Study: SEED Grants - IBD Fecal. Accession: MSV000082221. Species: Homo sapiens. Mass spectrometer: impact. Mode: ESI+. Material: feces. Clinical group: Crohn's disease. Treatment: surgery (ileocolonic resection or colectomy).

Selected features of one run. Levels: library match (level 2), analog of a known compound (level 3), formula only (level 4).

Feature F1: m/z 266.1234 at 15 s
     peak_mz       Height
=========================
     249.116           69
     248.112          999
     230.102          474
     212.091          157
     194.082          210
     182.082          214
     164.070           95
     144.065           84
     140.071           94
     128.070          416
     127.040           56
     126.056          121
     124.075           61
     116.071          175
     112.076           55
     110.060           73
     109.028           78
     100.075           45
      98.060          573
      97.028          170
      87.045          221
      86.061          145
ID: Composition C10H20NO7+; not identified further. Likely class: Carboxylic acids and derivatives. (p = 1.00).
Peak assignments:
- 86.061 C4H8NO+
- 87.045 C4H7O2+
- 97.028 C5H5O2+
- 98.060 C5H8NO+
- 109.028 C6H5O2+
- 110.060 C6H8NO+
- 112.076 C6H10NO+
- 116.071 C5H10NO2+
- 124.075 C7H10NO+
- 126.056 C6H8NO2+
- 127.040 C6H7O3+
- 128.070 C6H10NO2+
- 140.071 C7H10NO2+
- 144.065 C6H10NO3+
- 164.070 C9H10NO2+
- 182.082 C9H12NO3+ (loss of CH8O4)
- 194.082 C10H12NO3+ (loss of H8O4)
- 212.091 C10H14NO4+ (loss of 3 H2O)
- 230.102 C10H16NO5+ (loss of 2 H2O)
- 248.112 C10H18NO6+ (loss of H2O)

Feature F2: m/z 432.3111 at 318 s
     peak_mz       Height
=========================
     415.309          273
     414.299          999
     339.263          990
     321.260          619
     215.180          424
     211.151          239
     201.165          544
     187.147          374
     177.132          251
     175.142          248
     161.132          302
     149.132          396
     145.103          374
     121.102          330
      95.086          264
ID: Composition C26H42NO4+; not identified further. (p = 1.00).
Peak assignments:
- 95.086 C7H11+
- 121.102 C9H13+
- 149.132 C11H17+
- 161.132 C12H17+
- 187.147 C14H19+
- 201.165 C15H21+
- 215.180 C16H23+
- 414.299 C26H40NO3+ (loss of H2O)
- 415.309 C26H41NO3+•

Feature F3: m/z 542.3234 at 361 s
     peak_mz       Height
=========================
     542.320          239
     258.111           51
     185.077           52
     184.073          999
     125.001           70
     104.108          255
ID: Lipid: LPC 20:5 (C28H48NO7P, [M+H]+).
Peak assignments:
- 184.073 C5H15NO4P+
- 258.111 C8H21NO6P+
- 542.320 C28H49NO7P+ (precursor)

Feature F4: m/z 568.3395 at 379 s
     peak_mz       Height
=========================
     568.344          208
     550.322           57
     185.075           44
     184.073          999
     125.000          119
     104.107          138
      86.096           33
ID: Fragments are those of a lysophosphatidylcholine. Mass fits LPC 22:6, C30H50NO7P, as [M+H]+.
Peak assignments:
- 104.107 C5H14NO+
- 125.000 C2H6O4P+
- 184.073 C5H15NO4P+
- 568.344 C30H51NO7P+ (precursor)

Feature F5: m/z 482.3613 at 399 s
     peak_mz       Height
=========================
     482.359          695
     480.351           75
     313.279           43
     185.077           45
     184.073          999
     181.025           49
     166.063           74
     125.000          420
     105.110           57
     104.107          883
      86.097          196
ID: Lipid LPC O-16:0 (C24H52NO6P, [M+H]+), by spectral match.
Peak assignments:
- 86.097 C5H12N+
- 104.107 C5H14NO+
- 125.000 C2H6O4P+
- 166.063 C5H13NO3P+
- 184.073 C5H15NO4P+
- 482.359 C24H53NO6P+ (precursor)

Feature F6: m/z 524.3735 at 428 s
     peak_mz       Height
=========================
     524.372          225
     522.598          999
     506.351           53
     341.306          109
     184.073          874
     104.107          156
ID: Lipid: LPC 18:0 (C26H54NO7P, [M+H]+).
Peak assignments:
- 104.107 C5H14NO+
- 184.073 C5H15NO4P+
- 341.306 C21H41O3+
- 524.372 C26H55NO7P+ (precursor)

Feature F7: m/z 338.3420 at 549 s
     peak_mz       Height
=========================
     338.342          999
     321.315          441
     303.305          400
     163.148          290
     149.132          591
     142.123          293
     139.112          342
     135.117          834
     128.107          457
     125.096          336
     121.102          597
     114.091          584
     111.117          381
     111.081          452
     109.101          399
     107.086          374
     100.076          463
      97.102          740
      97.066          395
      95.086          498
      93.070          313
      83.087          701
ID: Composition C22H44NO+; not identified further. (p = 1.00).
Peak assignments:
- 93.070 C7H9+
- 95.086 C7H11+
- 97.066 C6H9O+
- 97.102 C7H13+
- 100.076 C5H10NO+
- 107.086 C8H11+
- 109.101 C8H13+
- 111.081 C7H11O+
- 111.117 C8H15+
- 114.091 C6H12NO+
- 121.102 C9H13+
- 125.096 C8H13O+
- 128.107 C7H14NO+
- 135.117 C10H15+
- 139.112 C9H15O+
- 142.123 C8H16NO+
- 149.132 C11H17+
- 163.148 C12H19+
- 303.305 C22H39+ (loss of H2O + NH3)
- 321.315 C22H41O+ (loss of NH3)
- 338.342 C22H44NO+ (precursor)
